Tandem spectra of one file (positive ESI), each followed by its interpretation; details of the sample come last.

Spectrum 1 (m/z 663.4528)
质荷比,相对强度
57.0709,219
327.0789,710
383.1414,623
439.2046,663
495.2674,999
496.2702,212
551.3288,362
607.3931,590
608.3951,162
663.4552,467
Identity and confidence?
[M+H]+ of C42H63O4P. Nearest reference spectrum Tris(2,4-di-tert-butylphenyl)phosphate, CC(C)(C)c1ccc(OP(=O)(Oc2ccc(C(C)(C)C)cc2C(C)(C)C)Oc2ccc(C(C)(C)C)cc2C(C)(C)C)c(C(C)(C)C)c1; the fit is partial, so an isomer is as likely. (Organic acids and derivatives > Organic phosphoric acids and derivatives). Retention time: 13.2 min.
Peak assignments: 327.0789 = C18H16O4P+ | 383.1414 = C22H24O4P+ | 439.2046 = C26H32O4P+ | 495.2674 = C30H40O4P+ | 551.3288 = C34H48O4P+ | 607.3931 = C38H56O4P+ (loss of C4H8) | 663.4552 = C42H64O4P+ precursor

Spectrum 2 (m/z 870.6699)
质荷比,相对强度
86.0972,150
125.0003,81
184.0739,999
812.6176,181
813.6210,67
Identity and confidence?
No confident match or formula. Retention time: 13.3 min.

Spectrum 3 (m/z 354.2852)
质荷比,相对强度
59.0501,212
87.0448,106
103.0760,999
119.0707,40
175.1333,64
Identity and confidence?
Likely formula C17H36O6 ([M+NH4]+, ion C17H40NO6+). Likely class: Organooxygen compounds. Confidence 0.95. Retention time: 13.1 min.
Peak assignments: 59.0501 = C3H7O+ | 87.0448 = C4H7O2+ | 103.0760 = C5H11O2+ | 119.0707 = C5H11O3+ | 175.1333 = C9H19O3+
Ranked candidates for C17H36O6 [M+NH4]+: CCCCOCCOCCOCOCCOCCOCCCC: 42% | none of these: 58%

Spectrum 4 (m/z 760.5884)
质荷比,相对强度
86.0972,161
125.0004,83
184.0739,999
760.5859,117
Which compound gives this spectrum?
phosphatidylcholine; PC 34:1; C42H82NO8P; [M+H]+. Retention time: 13.1 min.
Peak assignments: 86.0972 = C5H12N+ | 125.0004 = C2H6O4P+ | 184.0739 = C5H15NO4P+ | 760.5859 = C42H83NO8P+ precursor

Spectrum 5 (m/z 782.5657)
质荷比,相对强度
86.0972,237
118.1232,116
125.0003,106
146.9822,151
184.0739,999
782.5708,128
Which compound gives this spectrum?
Composition C42H82NNaO8P+; not identified further. Likely class: Glycerophospholipids. Confidence 0.95. Retention time: 13.2 min.
Peak assignments: 86.0972 = C5H12N+ | 118.1232 = C6H16NO+ | 146.9822 = C2H5NaO4P+ | 782.5708 = C42H82NNaO8P+ precursor

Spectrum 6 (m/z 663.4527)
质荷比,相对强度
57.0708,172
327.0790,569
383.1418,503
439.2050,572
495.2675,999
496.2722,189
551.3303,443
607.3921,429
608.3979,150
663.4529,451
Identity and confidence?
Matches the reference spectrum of Tris(2,4-di-tert-butylphenyl)phosphate. Formula C42H63O4P, ion [M+H]+, structure CC(C)(C)c1ccc(OP(=O)(Oc2ccc(C(C)(C)C)cc2C(C)(C)C)Oc2ccc(C(C)(C)C)cc2C(C)(C)C)c(C(C)(C)C)c1. (Organic acids and derivatives > Organic phosphoric acids and derivatives). Retention time: 13.0 min.
Peak assignments: 327.0790 = C18H16O4P+ | 383.1418 = C22H24O4P+ | 439.2050 = C26H32O4P+ | 495.2675 = C30H40O4P+ | 551.3303 = C34H48O4P+ | 607.3921 = C38H56O4P+ (loss of C4H8) | 663.4529 = C42H64O4P+ precursor

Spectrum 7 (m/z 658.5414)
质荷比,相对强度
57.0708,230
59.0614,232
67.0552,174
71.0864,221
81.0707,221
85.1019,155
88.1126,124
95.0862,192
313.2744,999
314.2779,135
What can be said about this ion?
Composition C41H72NO5+; not identified further. Likely class: Glycerolipids. Confidence 1.00. Retention time: 13.3 min.
Peak assignments: 57.0708 = C4H9+ | 67.0552 = C5H7+ | 71.0864 = C5H11+ | 81.0707 = C6H9+ | 85.1019 = C6H13+ | 95.0862 = C7H11+ | 313.2744 = C19H37O3+

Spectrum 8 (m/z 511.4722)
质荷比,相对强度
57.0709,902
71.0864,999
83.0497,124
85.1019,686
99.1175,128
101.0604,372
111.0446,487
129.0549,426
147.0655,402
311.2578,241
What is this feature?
Composition C32H63O4+; not identified further. Likely class: Fatty Acyls. Confidence 0.98. Retention time: 13.1 min.
Peak assignments: 57.0709 = C4H9+ | 71.0864 = C5H11+ | 83.0497 = C5H7O+ | 85.1019 = C6H13+ | 99.1175 = C7H15+ | 101.0604 = C5H9O2+ | 111.0446 = C6H7O2+ | 129.0549 = C6H9O3+ | 147.0655 = C6H11O4+ | 311.2578 = C19H35O3+

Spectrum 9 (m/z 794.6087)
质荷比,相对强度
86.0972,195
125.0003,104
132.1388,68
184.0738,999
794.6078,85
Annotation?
Level 3: PC O-38:5 | C46H84NO7P | [M+H]+. Retention time: 13.2 min.
Peak assignments: 86.0972 = C5H12N+ | 125.0003 = C2H6O4P+ | 132.1388 = C7H18NO+ | 184.0738 = C5H15NO4P+ | 794.6078 = C46H85NO7P+ precursor

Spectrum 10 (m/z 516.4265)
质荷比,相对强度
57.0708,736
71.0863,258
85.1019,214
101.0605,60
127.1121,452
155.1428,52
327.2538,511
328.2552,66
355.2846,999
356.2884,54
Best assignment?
Likely formula C29H54O6 ([M+NH4]+, ion C29H58NO6+). Likely class: Glycerolipids. Confidence 0.97. Retention time: 13.0 min.
Peak assignments: 57.0708 = C4H9+ | 71.0863 = C5H11+ | 85.1019 = C6H13+ | 101.0605 = C5H9O2+ | 127.1121 = C8H15O+ | 155.1428 = C10H19O+ | 327.2538 = C19H35O4+ | 355.2846 = C21H39O4+

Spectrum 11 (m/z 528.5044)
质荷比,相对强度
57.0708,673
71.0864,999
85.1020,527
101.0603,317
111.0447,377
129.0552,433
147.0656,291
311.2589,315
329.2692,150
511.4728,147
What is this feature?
Likely formula C32H62O4 ([M+NH4]+, ion C32H66NO4+). Likely class: Fatty Acyls. Confidence 0.99. Retention time: 13.1 min.
Peak assignments: 57.0708 = C4H9+ | 71.0864 = C5H11+ | 85.1020 = C6H13+ | 101.0603 = C5H9O2+ | 111.0447 = C6H7O2+ | 129.0552 = C6H9O3+ | 147.0656 = C6H11O4+ | 329.2692 = C19H37O4+ | 511.4728 = C32H63O4+ (loss of NH3)
Ranked candidates for C32H62O4 [M+NH4]+: bis(11-methyldodecyl) hexanedioate, CC(C)CCCCCCCCCCOC(=O)CCCCC(=O)OCCCCCCCCCCC(C)C: 23% | ditridecyl hexanedioate, CCCCCCCCCCCCCOC(=O)CCCCC(=O)OCCCCCCCCCCCCC: 6% | bis(3-butylnonyl) hexanedioate, CCCCCCC(CCCC)CCOC(=O)CCCCC(=O)OCCC(CCCC)CCCCCC: 5% | none of these: 66%

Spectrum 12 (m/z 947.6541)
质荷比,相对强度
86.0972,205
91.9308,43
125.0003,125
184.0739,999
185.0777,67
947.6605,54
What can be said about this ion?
Unassigned. Retention time: 13.2 min.

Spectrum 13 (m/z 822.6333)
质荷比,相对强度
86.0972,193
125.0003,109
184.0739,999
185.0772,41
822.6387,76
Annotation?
[M+H]+ of PC O-40:5, C48H88NO7P (rule-based lipid annotation). Sum composition; the individual chains are not resolved. Retention time: 13.3 min.
Peak assignments: 86.0972 = C5H12N+ | 125.0003 = C2H6O4P+ | 184.0739 = C5H15NO4P+ | 822.6387 = C48H89NO7P+ precursor

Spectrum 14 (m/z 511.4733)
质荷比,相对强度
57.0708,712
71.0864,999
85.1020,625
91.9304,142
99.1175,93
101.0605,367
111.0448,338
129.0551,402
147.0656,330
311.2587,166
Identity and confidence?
Composition C32H63O4+; not identified further. Likely class: Fatty Acyls. Confidence 0.99. Retention time: 13.2 min.
Peak assignments: 57.0708 = C4H9+ | 71.0864 = C5H11+ | 85.1020 = C6H13+ | 99.1175 = C7H15+ | 101.0605 = C5H9O2+ | 111.0448 = C6H7O2+ | 129.0551 = C6H9O3+ | 147.0656 = C6H11O4+ | 311.2587 = C19H35O3+

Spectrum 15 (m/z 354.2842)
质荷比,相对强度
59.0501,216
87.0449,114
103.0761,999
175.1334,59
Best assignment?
Likely formula C17H36O6 ([M+NH4]+, ion C17H40NO6+). Likely class: Organooxygen compounds. Confidence 0.95. Retention time: 13.2 min.
Peak assignments: 59.0501 = C3H7O+ | 87.0449 = C4H7O2+ | 103.0761 = C5H11O2+ | 175.1334 = C9H19O3+
Ranked candidates for C17H36O6 [M+NH4]+: CCCCOCCOCCOCOCCOCCOCCCC: 42% | none of these: 58%

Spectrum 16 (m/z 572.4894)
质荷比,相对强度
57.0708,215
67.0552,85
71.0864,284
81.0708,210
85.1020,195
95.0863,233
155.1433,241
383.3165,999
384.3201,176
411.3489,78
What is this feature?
[M+NH4]+ of TG 30:0, C33H62O6 (rule-based lipid annotation). Retention time: 13.1 min.
Peak assignments: 57.0708 = C4H9+ | 67.0552 = C5H7+ | 71.0864 = C5H11+ | 81.0708 = C6H9+ | 85.1020 = C6H13+ | 95.0863 = C7H11+ | 155.1433 = C10H19O+ | 383.3165 = C23H43O4+ | 411.3489 = C25H47O4+

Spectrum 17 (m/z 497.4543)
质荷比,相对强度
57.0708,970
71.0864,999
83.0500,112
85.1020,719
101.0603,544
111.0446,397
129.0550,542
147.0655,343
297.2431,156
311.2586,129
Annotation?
Composition C31H61O4+; not identified further. Likely class: Fatty Acyls. Confidence 0.99. Retention time: 13.1 min.
Peak assignments: 57.0708 = C4H9+ | 71.0864 = C5H11+ | 83.0500 = C5H7O+ | 85.1020 = C6H13+ | 101.0603 = C5H9O2+ | 111.0446 = C6H7O2+ | 129.0550 = C6H9O3+ | 147.0655 = C6H11O4+ | 297.2431 = C18H33O3+ | 311.2586 = C19H35O3+

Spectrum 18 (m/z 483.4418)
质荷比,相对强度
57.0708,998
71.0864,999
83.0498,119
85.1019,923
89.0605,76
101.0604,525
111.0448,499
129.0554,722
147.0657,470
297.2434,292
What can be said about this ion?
Likely formula C30H58O4 ([M+H]+, ion C30H59O4+). Likely class: Fatty Acyls. Confidence 0.98. Retention time: 13.2 min.
Peak assignments: 57.0708 = C4H9+ | 71.0864 = C5H11+ | 83.0498 = C5H7O+ | 85.1019 = C6H13+ | 101.0604 = C5H9O2+ | 111.0448 = C6H7O2+ | 129.0554 = C6H9O3+ | 147.0657 = C6H11O4+ | 297.2434 = C18H33O3+
Ranked candidates for C30H58O4 [M+H]+: bis(10-methylundecyl) hexanedioate, CC(C)CCCCCCCCCOC(=O)CCCCC(=O)OCCCCCCCCCC(C)C: 24% | didodecyl hexanedioate, CCCCCCCCCCCCOC(=O)CCCCC(=O)OCCCCCCCCCCCC: 9% | bis(2-ethyldecyl) hexanedioate, CCCCCCCCC(CC)COC(=O)CCCCC(=O)OCC(CC)CCCCCCCC: 5% | bis(2-butyloctyl) hexanedioate, CCCCCCC(CCCC)COC(=O)CCCCC(=O)OCC(CCCC)CCCCCC: 4% | none of these: 58%

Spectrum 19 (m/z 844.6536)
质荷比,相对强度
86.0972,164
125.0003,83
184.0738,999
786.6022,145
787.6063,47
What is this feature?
Not annotated. Retention time: 13.2 min.

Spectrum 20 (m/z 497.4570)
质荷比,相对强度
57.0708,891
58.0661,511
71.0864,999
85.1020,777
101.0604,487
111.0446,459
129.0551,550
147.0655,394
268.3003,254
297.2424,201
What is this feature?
Composition C31H61O4+; not identified further. Likely class: Fatty Acyls. Confidence 0.98. Retention time: 13.3 min.
Peak assignments: 57.0708 = C4H9+ | 71.0864 = C5H11+ | 85.1020 = C6H13+ | 101.0604 = C5H9O2+ | 111.0446 = C6H7O2+ | 129.0551 = C6H9O3+ | 147.0655 = C6H11O4+ | 297.2424 = C18H33O3+

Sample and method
Source: Homo sapiens
Acquired on: Q-Exactive
Preparation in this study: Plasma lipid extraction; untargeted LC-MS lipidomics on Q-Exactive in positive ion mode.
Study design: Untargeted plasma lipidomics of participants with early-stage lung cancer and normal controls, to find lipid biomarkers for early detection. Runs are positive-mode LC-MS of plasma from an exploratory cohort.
Clinical group: early-stage lung cancer
Method: positive mode LC-MS, Q-Exactive
Material: plasma
Study: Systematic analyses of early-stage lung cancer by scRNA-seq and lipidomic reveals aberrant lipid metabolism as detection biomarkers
